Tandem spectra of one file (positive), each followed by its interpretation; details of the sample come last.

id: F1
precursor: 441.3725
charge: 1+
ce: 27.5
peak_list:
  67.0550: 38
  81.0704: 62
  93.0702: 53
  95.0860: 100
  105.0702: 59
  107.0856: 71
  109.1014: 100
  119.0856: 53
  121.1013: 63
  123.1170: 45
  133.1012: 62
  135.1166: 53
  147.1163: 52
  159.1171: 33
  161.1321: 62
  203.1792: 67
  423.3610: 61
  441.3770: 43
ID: The ion is C30H49O2+. Estimated probability 1.00.
Peak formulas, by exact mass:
  441.3770: precursor
  423.3610: C30H47O+
  203.1792: C15H23+
  161.1321: C12H17+
  159.1171: C12H15+
  147.1163: C11H15+
  135.1166: C10H15+
  133.1012: C10H13+
  123.1170: C9H15+
  121.1013: C9H13+
  119.0856: C9H11+
  109.1014: C8H13+
  107.0856: C8H11+
  105.0702: C8H9+
  95.0860: C7H11+
  93.0702: C7H9+
  81.0704: C6H9+
  67.0550: C5H7+

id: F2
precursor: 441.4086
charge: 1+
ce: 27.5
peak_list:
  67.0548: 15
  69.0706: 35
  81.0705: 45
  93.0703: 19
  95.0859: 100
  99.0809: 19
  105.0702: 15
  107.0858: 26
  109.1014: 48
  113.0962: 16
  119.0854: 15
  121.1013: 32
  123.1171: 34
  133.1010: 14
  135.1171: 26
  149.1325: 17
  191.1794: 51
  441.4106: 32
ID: C31H53O+; most likely C31H52O as [M+H]+. No structure assigned. Estimated probability 0.70.
Peak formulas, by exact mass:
  441.4106: precursor
  191.1794: C14H23+
  149.1325: C11H17+
  135.1171: C10H15+
  133.1010: C10H13+
  123.1171: C9H15+
  121.1013: C9H13+
  119.0854: C9H11+
  113.0962: C7H13O+
  109.1014: C8H13+
  107.0858: C8H11+
  105.0702: C8H9+
  99.0809: C6H11O+
  95.0859: C7H11+
  93.0703: C7H9+
  81.0705: C6H9+
  69.0706: C5H9+
  67.0548: C5H7+
Ranked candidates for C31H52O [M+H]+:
  10% 24-methylenecycloartanol, C=C(CCC(C)C1CCC2(C)C3CCC4C(C)(C)C(O)CCC45CC35CCC12C)C(C)C
  6% Eburicol, C=C(CCC(C)C1CCC2(C)C3=C(CCC12C)C1(C)CCC(O)C(C)(C)C1CC3)C(C)C
  84% not listed

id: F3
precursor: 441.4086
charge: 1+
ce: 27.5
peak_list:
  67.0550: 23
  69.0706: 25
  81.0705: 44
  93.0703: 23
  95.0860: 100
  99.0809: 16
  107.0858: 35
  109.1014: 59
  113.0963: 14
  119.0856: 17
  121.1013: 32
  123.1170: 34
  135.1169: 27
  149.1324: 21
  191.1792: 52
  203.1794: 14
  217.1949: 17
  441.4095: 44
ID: C31H53O+; most likely C31H52O as [M+H]+. No structure assigned. Likely class: Prenol lipids. Estimated probability 0.71.
Peak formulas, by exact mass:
  441.4095: precursor
  217.1949: C16H25+
  203.1794: C15H23+
  191.1792: C14H23+
  149.1324: C11H17+
  135.1169: C10H15+
  123.1170: C9H15+
  121.1013: C9H13+
  119.0856: C9H11+
  113.0963: C7H13O+
  109.1014: C8H13+
  107.0858: C8H11+
  99.0809: C6H11O+
  95.0860: C7H11+
  93.0703: C7H9+
  81.0705: C6H9+
  69.0706: C5H9+
  67.0550: C5H7+
Ranked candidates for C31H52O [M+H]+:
  10% 24-methylenecycloartanol, C=C(CCC(C)C1CCC2(C)C3CCC4C(C)(C)C(O)CCC45CC35CCC12C)C(C)C
  6% Eburicol, C=C(CCC(C)C1CCC2(C)C3=C(CCC12C)C1(C)CCC(O)C(C)(C)C1CC3)C(C)C
  84% not listed

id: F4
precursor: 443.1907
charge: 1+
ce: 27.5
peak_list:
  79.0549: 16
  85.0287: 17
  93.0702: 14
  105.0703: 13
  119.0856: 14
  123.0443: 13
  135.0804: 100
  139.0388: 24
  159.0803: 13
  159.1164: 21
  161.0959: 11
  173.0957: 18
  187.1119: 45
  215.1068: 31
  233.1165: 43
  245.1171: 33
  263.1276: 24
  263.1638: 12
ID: Formula C21H30O10 ([M+H]+), rings plus double bonds: 7. No structure assigned.
Peak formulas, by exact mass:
  263.1638: C16H23O3+
  263.1276: C15H19O4+
  245.1171: C15H17O3+
  233.1165: C14H17O3+
  215.1068: C14H15O2+
  187.1119: C13H15O+
  173.0957: C12H13O+
  161.0959: C11H13O+
  159.1164: C12H15+
  159.0803: C11H11O+
  139.0388: C7H7O3+
  135.0804: C9H11O+
  123.0443: C7H7O2+
  119.0856: C9H11+
  105.0703: C8H9+
  93.0702: C7H9+
  85.0287: C4H5O2+
  79.0549: C6H7+

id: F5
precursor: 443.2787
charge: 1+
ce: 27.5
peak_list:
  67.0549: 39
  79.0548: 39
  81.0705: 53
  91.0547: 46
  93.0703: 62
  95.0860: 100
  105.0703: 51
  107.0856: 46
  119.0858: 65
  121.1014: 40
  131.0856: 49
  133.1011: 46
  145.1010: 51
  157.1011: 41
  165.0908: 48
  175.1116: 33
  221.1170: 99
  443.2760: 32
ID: The ion is C27H39O5+. Estimated probability 0.96.
Peak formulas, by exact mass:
  443.2760: precursor
  221.1170: C13H17O3+
  175.1116: C12H15O+
  165.0908: C10H13O2+
  157.1011: C12H13+
  145.1010: C11H13+
  133.1011: C10H13+
  131.0856: C10H11+
  121.1014: C9H13+
  119.0858: C9H11+
  107.0856: C8H11+
  105.0703: C8H9+
  95.0860: C7H11+
  93.0703: C7H9+
  91.0547: C7H7+
  81.0705: C6H9+
  79.0548: C6H7+
  67.0549: C5H7+

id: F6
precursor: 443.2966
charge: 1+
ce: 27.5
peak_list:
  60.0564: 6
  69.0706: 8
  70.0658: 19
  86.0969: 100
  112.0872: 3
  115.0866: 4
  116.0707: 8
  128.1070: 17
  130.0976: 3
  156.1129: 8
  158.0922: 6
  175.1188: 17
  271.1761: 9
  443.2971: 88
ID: C20H39N6O5+; most likely C20H38N6O5 as [M+H]+. No structure assigned. Estimated probability 0.99.
Peak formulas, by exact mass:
  443.2971: precursor
  271.1761: C12H23N4O3+
  175.1188: C6H15N4O2+
  158.0922: C6H12N3O2+
  156.1129: C7H14N3O+
  128.1070: C7H14NO+
  116.0707: C5H10NO2+
  86.0969: C5H12N+
  70.0658: C4H8N+
  69.0706: C5H9+
Ranked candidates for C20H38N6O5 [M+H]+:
  30% Leupeptin acid, CC(=O)NC(CC(C)C)C(=O)NC(CC(C)C)C(=O)NC(CCCN=C(N)N)C(=O)O
  70% not listed

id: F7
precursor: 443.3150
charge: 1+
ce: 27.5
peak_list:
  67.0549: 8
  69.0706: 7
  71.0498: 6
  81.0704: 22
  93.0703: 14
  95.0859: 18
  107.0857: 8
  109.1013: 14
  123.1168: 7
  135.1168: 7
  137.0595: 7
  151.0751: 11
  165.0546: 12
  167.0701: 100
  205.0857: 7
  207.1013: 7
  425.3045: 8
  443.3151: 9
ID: The ion is C28H43O4+. Estimated probability 1.00.
Peak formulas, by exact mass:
  443.3151: precursor
  425.3045: C28H41O3+
  207.1013: C12H15O3+
  205.0857: C12H13O3+
  167.0701: C9H11O3+
  165.0546: C9H9O3+
  151.0751: C9H11O2+
  137.0595: C8H9O2+
  135.1168: C10H15+
  123.1168: C9H15+
  109.1013: C8H13+
  107.0857: C8H11+
  95.0859: C7H11+
  93.0703: C7H9+
  81.0704: C6H9+
  71.0498: C4H7O+
  69.0706: C5H9+
  67.0549: C5H7+

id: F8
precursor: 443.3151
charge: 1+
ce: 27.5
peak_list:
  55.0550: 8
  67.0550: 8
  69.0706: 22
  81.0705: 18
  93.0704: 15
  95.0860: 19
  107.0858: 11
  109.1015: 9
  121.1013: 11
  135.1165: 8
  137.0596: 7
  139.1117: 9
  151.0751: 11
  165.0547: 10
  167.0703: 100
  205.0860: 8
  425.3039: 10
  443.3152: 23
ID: The ion is C28H43O4+. Estimated probability 1.00.
Peak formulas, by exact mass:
  443.3152: precursor
  425.3039: C28H41O3+
  205.0860: C12H13O3+
  167.0703: C9H11O3+
  165.0547: C9H9O3+
  151.0751: C9H11O2+
  139.1117: C9H15O+
  137.0596: C8H9O2+
  135.1165: C10H15+
  121.1013: C9H13+
  109.1015: C8H13+
  107.0858: C8H11+
  95.0860: C7H11+
  93.0704: C7H9+
  81.0705: C6H9+
  69.0706: C5H9+
  67.0550: C5H7+
  55.0550: C4H7+

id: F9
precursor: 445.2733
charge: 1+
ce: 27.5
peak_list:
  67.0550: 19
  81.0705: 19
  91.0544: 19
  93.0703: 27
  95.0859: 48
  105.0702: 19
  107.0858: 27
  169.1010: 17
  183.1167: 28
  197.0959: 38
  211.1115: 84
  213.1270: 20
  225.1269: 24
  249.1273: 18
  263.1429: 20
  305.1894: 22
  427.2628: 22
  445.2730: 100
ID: Best ion formula, uncertain: C30H37O3+. Estimated probability 0.78.
Peak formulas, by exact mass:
  445.2730: precursor
  427.2628: C30H35O2+
  305.1894: C22H25O+
  263.1429: C19H19O+
  249.1273: C18H17O+
  225.1269: C16H17O+
  213.1270: C15H17O+
  211.1115: C15H15O+
  197.0959: C14H13O+
  183.1167: C14H15+
  169.1010: C13H13+
  107.0858: C8H11+
  105.0702: C8H9+
  95.0859: C7H11+
  93.0703: C7H9+
  91.0544: C7H7+
  81.0705: C6H9+
  67.0550: C5H7+

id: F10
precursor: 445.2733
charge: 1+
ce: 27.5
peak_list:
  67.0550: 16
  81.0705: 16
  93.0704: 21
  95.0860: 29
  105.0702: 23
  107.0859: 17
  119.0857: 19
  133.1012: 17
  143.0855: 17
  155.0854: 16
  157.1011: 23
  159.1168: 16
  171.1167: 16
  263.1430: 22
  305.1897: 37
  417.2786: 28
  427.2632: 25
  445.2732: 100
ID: Best ion formula, uncertain: C30H37O3+. Estimated probability 0.80.
Peak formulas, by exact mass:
  445.2732: precursor
  427.2632: C30H35O2+
  417.2786: C29H37O2+
  305.1897: C22H25O+
  263.1430: C19H19O+
  171.1167: C13H15+
  159.1168: C12H15+
  157.1011: C12H13+
  155.0854: C12H11+
  143.0855: C11H11+
  133.1012: C10H13+
  119.0857: C9H11+
  107.0859: C8H11+
  105.0702: C8H9+
  95.0860: C7H11+
  93.0704: C7H9+
  81.0705: C6H9+
  67.0550: C5H7+

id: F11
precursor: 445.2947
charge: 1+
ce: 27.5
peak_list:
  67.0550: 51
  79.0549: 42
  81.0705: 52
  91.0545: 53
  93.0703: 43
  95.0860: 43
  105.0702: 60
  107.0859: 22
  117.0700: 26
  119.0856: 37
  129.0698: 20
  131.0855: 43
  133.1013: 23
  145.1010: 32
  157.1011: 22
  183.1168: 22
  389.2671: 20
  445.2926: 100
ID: The ion is C27H41O5+. Estimated probability 0.99.
Peak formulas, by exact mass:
  445.2926: precursor
  183.1168: C14H15+
  157.1011: C12H13+
  145.1010: C11H13+
  133.1013: C10H13+
  131.0855: C10H11+
  129.0698: C10H9+
  119.0856: C9H11+
  117.0700: C9H9+
  107.0859: C8H11+
  105.0702: C8H9+
  95.0860: C7H11+
  93.0703: C7H9+
  91.0545: C7H7+
  81.0705: C6H9+
  79.0549: C6H7+
  67.0550: C5H7+

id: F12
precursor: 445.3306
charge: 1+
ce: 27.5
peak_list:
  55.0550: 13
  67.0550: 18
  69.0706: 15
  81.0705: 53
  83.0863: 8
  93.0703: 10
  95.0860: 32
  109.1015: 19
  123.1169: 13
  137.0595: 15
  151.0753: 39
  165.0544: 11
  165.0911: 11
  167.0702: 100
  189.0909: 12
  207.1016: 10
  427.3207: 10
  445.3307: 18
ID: The ion is C28H45O4+. Likely class: Prenol lipids. Estimated probability 0.92.
Peak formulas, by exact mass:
  445.3307: precursor
  427.3207: C28H43O3+
  207.1016: C12H15O3+
  189.0909: C12H13O2+
  167.0702: C9H11O3+
  165.0911: C10H13O2+
  165.0544: C9H9O3+
  151.0753: C9H11O2+
  137.0595: C8H9O2+
  123.1169: C9H15+
  109.1015: C8H13+
  95.0860: C7H11+
  93.0703: C7H9+
  83.0863: C6H11+
  81.0705: C6H9+
  69.0706: C5H9+
  67.0550: C5H7+
  55.0550: C4H7+

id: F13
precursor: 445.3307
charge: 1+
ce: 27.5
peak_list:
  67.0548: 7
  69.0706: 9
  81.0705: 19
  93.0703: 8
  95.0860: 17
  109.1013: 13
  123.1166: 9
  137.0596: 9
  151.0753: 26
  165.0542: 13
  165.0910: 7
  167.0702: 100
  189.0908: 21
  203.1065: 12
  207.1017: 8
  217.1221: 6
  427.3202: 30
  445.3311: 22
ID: The ion is C28H45O4+. Estimated probability 0.92.
Peak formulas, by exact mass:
  445.3311: precursor
  427.3202: C28H43O3+
  217.1221: C14H17O2+
  207.1017: C12H15O3+
  203.1065: C13H15O2+
  189.0908: C12H13O2+
  167.0702: C9H11O3+
  165.0910: C10H13O2+
  165.0542: C9H9O3+
  151.0753: C9H11O2+
  137.0596: C8H9O2+
  123.1166: C9H15+
  109.1013: C8H13+
  95.0860: C7H11+
  93.0703: C7H9+
  81.0705: C6H9+
  69.0706: C5H9+
  67.0548: C5H7+

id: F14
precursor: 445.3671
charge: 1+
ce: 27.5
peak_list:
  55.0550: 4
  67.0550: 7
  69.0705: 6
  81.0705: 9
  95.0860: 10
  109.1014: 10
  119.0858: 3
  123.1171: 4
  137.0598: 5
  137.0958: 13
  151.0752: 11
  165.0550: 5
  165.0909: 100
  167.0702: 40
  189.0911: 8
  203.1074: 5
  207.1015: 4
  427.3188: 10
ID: Formula only (level 4): C29H48O3, [M+H]+.
Peak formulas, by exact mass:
  203.1074: C13H15O2+
  189.0911: C12H13O2+
  167.0702: C9H11O3+
  165.0909: C10H13O2+
  165.0550: C9H9O3+
  151.0752: C9H11O2+
  137.0958: C9H13O+
  137.0598: C8H9O2+
  123.1171: C9H15+
  109.1014: C8H13+
  95.0860: C7H11+
  81.0705: C6H9+
  69.0705: C5H9+
  67.0550: C5H7+

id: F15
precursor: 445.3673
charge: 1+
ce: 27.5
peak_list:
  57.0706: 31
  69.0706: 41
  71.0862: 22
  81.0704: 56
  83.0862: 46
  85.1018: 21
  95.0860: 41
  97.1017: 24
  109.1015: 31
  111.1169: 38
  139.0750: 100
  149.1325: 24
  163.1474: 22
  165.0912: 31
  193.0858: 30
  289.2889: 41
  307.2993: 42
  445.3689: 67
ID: The ion is C29H49O3+. Estimated probability 0.98.
Peak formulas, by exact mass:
  445.3689: precursor
  307.2993: C21H39O+
  289.2889: C21H37+
  193.0858: C11H13O3+
  165.0912: C10H13O2+
  163.1474: C12H19+
  149.1325: C11H17+
  139.0750: C8H11O2+
  111.1169: C8H15+
  109.1015: C8H13+
  97.1017: C7H13+
  95.0860: C7H11+
  85.1018: C6H13+
  83.0862: C6H11+
  81.0704: C6H9+
  71.0862: C5H11+
  69.0706: C5H9+
  57.0706: C4H9+
Ranked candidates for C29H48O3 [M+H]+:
  8% Cc1c(C)c2c(c(C=O)c1O)CCC(C)(CCCC(C)CCCC(C)CCCC(C)C)O2
  4% CC(=CCC1=C(C)C(=O)C2(C)OC2(C)C1=O)CCCC(C)CCCC(C)CCCC(C)C
  88% not listed

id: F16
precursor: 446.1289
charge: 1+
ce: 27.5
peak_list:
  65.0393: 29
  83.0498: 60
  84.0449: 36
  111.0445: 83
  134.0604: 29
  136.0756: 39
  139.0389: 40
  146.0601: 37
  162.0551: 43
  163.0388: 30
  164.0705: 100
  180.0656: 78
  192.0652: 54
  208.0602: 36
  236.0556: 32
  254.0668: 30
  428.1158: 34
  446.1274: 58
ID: Best ion formula, uncertain: C18H24NO12+. Estimated probability 0.64.
Peak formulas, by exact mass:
  446.1274: precursor
  254.0668: C11H12NO6+
  236.0556: C11H10NO5+
  208.0602: C10H10NO4+
  192.0652: C10H10NO3+
  180.0656: C9H10NO3+
  164.0705: C9H10NO2+
  163.0388: C9H7O3+
  162.0551: C9H8NO2+
  146.0601: C9H8NO+
  139.0389: C7H7O3+
  136.0756: C8H10NO+
  134.0604: C8H8NO+
  111.0445: C6H7O2+
  84.0449: C4H6NO+
  83.0498: C5H7O+
  65.0393: C5H5+

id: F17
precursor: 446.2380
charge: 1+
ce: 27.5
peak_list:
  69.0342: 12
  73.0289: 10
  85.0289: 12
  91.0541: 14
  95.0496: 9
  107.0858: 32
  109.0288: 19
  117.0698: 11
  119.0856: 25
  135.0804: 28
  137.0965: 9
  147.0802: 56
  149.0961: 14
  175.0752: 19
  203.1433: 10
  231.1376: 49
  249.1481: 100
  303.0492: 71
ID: C21H36NO9+; most likely C21H32O9 as [M+NH4]+. No structure assigned. Estimated probability 1.00.
Peak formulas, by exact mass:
  249.1481: C15H21O3+
  231.1376: C15H19O2+
  203.1433: C14H19O+
  175.0752: C11H11O2+
  149.0961: C10H13O+
  147.0802: C10H11O+
  137.0965: C9H13O+
  135.0804: C9H11O+
  119.0856: C9H11+
  117.0698: C9H9+
  109.0288: C6H5O2+
  107.0858: C8H11+
  95.0496: C6H7O+
  91.0541: C7H7+
  85.0289: C4H5O2+
  73.0289: C3H5O2+
  69.0342: C4H5O+

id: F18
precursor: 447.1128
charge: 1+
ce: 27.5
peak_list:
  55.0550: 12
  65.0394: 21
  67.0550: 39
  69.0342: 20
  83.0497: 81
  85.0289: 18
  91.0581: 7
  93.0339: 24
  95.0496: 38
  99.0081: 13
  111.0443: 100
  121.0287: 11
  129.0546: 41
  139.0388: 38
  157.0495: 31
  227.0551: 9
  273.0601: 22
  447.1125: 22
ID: The ion is C18H23O13+. Estimated probability 0.93.
Peak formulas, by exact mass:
  447.1125: precursor
  273.0601: C11H13O8+
  227.0551: C10H11O6+
  157.0495: C7H9O4+
  139.0388: C7H7O3+
  129.0546: C6H9O3+
  121.0287: C7H5O2+
  111.0443: C6H7O2+
  99.0081: C4H3O3+
  95.0496: C6H7O+
  93.0339: C6H5O+
  85.0289: C4H5O2+
  83.0497: C5H7O+
  69.0342: C4H5O+
  67.0550: C5H7+
  65.0394: C5H5+
  55.0550: C4H7+

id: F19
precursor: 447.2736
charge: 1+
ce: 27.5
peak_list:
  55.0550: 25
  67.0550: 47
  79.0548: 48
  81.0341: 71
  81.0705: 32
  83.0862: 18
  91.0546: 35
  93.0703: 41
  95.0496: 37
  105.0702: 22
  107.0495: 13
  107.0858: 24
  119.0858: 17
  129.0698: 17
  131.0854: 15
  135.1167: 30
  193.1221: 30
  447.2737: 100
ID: The ion is C26H39O6+. Estimated probability 0.99.
Peak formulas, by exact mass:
  447.2737: precursor
  193.1221: C12H17O2+
  135.1167: C10H15+
  131.0854: C10H11+
  129.0698: C10H9+
  119.0858: C9H11+
  107.0858: C8H11+
  107.0495: C7H7O+
  105.0702: C8H9+
  95.0496: C6H7O+
  93.0703: C7H9+
  91.0546: C7H7+
  83.0862: C6H11+
  81.0705: C6H9+
  81.0341: C5H5O+
  79.0548: C6H7+
  67.0550: C5H7+
  55.0550: C4H7+

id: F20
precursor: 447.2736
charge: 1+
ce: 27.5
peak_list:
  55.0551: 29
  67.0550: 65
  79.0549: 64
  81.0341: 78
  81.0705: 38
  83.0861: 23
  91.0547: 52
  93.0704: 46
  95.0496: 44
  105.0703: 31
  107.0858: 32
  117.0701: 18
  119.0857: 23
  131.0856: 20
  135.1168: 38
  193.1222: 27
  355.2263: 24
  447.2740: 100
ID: The ion is C26H39O6+. Estimated probability 0.99.
Peak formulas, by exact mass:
  447.2740: precursor
  355.2263: C23H31O3+
  193.1222: C12H17O2+
  135.1168: C10H15+
  131.0856: C10H11+
  119.0857: C9H11+
  117.0701: C9H9+
  107.0858: C8H11+
  105.0703: C8H9+
  95.0496: C6H7O+
  93.0704: C7H9+
  91.0547: C7H7+
  83.0861: C6H11+
  81.0705: C6H9+
  81.0341: C5H5O+
  79.0549: C6H7+
  67.0550: C5H7+
  55.0551: C4H7+

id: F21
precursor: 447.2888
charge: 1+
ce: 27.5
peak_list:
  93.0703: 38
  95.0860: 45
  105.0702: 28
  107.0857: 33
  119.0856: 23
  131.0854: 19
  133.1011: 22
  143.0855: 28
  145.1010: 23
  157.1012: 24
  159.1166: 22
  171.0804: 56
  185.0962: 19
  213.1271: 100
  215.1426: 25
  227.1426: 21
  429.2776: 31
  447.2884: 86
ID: Best ion formula, uncertain: C30H39O3+. Estimated probability 0.78.
Peak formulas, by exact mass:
  447.2884: precursor
  429.2776: C30H37O2+
  227.1426: C16H19O+
  215.1426: C15H19O+
  213.1271: C15H17O+
  185.0962: C13H13O+
  171.0804: C12H11O+
  159.1166: C12H15+
  157.1012: C12H13+
  145.1010: C11H13+
  143.0855: C11H11+
  133.1011: C10H13+
  131.0854: C10H11+
  119.0856: C9H11+
  107.0857: C8H11+
  105.0702: C8H9+
  95.0860: C7H11+
  93.0703: C7H9+

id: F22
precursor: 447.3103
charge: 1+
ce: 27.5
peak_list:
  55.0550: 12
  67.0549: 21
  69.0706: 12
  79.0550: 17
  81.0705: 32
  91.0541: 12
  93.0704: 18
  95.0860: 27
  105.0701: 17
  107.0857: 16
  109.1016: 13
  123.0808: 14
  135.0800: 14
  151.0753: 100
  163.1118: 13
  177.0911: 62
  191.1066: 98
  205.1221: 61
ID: The ion is C27H43O5+. Estimated probability 1.00.
Peak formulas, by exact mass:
  205.1221: C13H17O2+
  191.1066: C12H15O2+
  177.0911: C11H13O2+
  163.1118: C11H15O+
  151.0753: C9H11O2+
  135.0800: C9H11O+
  123.0808: C8H11O+
  109.1016: C8H13+
  107.0857: C8H11+
  105.0701: C8H9+
  95.0860: C7H11+
  93.0704: C7H9+
  91.0541: C7H7+
  81.0705: C6H9+
  79.0550: C6H7+
  69.0706: C5H9+
  67.0549: C5H7+
  55.0550: C4H7+

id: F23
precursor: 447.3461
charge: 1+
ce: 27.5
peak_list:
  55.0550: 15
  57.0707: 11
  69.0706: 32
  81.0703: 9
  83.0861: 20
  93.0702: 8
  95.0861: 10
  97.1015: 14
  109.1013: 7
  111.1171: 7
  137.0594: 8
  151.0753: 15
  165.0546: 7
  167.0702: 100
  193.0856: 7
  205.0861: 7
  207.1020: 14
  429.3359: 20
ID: The ion is C28H47O4+. Estimated probability 0.91.
Peak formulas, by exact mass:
  429.3359: C28H45O3+
  207.1020: C12H15O3+
  205.0861: C12H13O3+
  193.0856: C11H13O3+
  167.0702: C9H11O3+
  165.0546: C9H9O3+
  151.0753: C9H11O2+
  137.0594: C8H9O2+
  111.1171: C8H15+
  109.1013: C8H13+
  97.1015: C7H13+
  95.0861: C7H11+
  93.0702: C7H9+
  83.0861: C6H11+
  81.0703: C6H9+
  69.0706: C5H9+
  57.0707: C4H9+
  55.0550: C4H7+

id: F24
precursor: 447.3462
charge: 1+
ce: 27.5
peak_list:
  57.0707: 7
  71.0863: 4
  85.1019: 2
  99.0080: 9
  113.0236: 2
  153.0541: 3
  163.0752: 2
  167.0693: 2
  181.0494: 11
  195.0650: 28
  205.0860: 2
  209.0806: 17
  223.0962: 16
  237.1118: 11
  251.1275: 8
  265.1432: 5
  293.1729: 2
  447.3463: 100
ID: The ion is C28H47O4+. Estimated probability 0.93.
Peak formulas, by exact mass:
  447.3463: precursor
  265.1432: C15H21O4+
  251.1275: C14H19O4+
  237.1118: C13H17O4+
  223.0962: C12H15O4+
  209.0806: C11H13O4+
  205.0860: C12H13O3+
  195.0650: C10H11O4+
  181.0494: C9H9O4+
  167.0693: C9H11O3+
  163.0752: C10H11O2+
  153.0541: C8H9O3+
  113.0236: C5H5O3+
  99.0080: C4H3O3+
  85.1019: C6H13+
  71.0863: C5H11+
  57.0707: C4H9+
Ranked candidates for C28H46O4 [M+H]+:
  7% CCCCCCCCCCCCCCCCCC1CC(=O)c2c(O)c(C)c(O)c(C)c2O1
  3% CCCCC=CCCCCCCCCCCCCCCCC1=C(O)C(=O)C(C)=C(O)C1=O
  3% CCCCC=CCCCCCCCCCCCCCCCCC1=C(O)C(=O)C=C(O)C1=O (in silico)
  87% not listed

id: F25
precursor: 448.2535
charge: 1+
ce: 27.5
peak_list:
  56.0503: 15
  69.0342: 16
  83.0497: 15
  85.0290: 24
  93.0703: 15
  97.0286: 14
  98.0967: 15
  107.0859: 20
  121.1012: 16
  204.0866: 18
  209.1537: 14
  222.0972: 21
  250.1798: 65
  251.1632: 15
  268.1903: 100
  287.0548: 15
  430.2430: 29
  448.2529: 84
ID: Best ion formula, uncertain: C21H38NO9+. Estimated probability 0.81.
Peak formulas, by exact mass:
  448.2529: precursor
  430.2430: C21H36NO8+
  268.1903: C15H26NO3+
  250.1798: C15H24NO2+
  222.0972: C8H16NO6+
  209.1537: C13H21O2+
  204.0866: C8H14NO5+
  121.1012: C9H13+
  107.0859: C8H11+
  98.0967: C6H12N+
  97.0286: C5H5O2+
  93.0703: C7H9+
  85.0290: C4H5O2+
  83.0497: C5H7O+
  69.0342: C4H5O+
  56.0503: C3H6N+

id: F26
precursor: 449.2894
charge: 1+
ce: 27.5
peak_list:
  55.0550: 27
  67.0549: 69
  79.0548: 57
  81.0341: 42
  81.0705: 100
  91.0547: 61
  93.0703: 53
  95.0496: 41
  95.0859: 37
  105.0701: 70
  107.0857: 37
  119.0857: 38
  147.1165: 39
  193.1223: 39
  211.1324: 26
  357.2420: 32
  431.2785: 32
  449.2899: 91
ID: The ion is C26H41O6+. Estimated probability 0.99.
Peak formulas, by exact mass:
  449.2899: precursor
  431.2785: C26H39O5+
  357.2420: C23H33O3+
  211.1324: C12H19O3+
  193.1223: C12H17O2+
  147.1165: C11H15+
  119.0857: C9H11+
  107.0857: C8H11+
  105.0701: C8H9+
  95.0859: C7H11+
  95.0496: C6H7O+
  93.0703: C7H9+
  91.0547: C7H7+
  81.0705: C6H9+
  81.0341: C5H5O+
  79.0548: C6H7+
  67.0549: C5H7+
  55.0550: C4H7+

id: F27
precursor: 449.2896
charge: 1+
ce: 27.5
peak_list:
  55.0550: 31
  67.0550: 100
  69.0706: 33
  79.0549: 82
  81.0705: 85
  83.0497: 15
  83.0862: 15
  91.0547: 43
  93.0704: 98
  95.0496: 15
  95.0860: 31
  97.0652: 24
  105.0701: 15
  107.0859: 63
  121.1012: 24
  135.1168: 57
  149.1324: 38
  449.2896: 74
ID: The ion is C26H41O6+. Estimated probability 0.99.
Peak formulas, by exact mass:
  449.2896: precursor
  149.1324: C11H17+
  135.1168: C10H15+
  121.1012: C9H13+
  107.0859: C8H11+
  105.0701: C8H9+
  97.0652: C6H9O+
  95.0860: C7H11+
  95.0496: C6H7O+
  93.0704: C7H9+
  91.0547: C7H7+
  83.0862: C6H11+
  83.0497: C5H7O+
  81.0705: C6H9+
  79.0549: C6H7+
  69.0706: C5H9+
  67.0550: C5H7+
  55.0550: C4H7+

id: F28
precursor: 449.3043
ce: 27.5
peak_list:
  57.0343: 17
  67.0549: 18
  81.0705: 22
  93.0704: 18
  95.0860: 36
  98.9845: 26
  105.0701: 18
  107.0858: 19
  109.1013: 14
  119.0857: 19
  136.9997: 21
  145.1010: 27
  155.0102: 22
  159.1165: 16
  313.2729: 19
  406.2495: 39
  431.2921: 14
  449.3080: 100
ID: No annotation.

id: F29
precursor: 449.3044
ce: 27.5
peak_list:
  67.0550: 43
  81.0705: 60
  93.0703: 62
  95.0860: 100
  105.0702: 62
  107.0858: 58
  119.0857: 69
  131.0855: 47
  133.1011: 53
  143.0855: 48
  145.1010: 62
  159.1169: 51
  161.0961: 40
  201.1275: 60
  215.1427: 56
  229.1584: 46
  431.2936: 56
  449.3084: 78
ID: Unknown.

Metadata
Organism listed for the study: Kadsura longipedunculata
Mass spectrometer: Q Exactive
Project: Reference metabolome of Kadsura longipedunculata, several tissues, redundant spectra removed
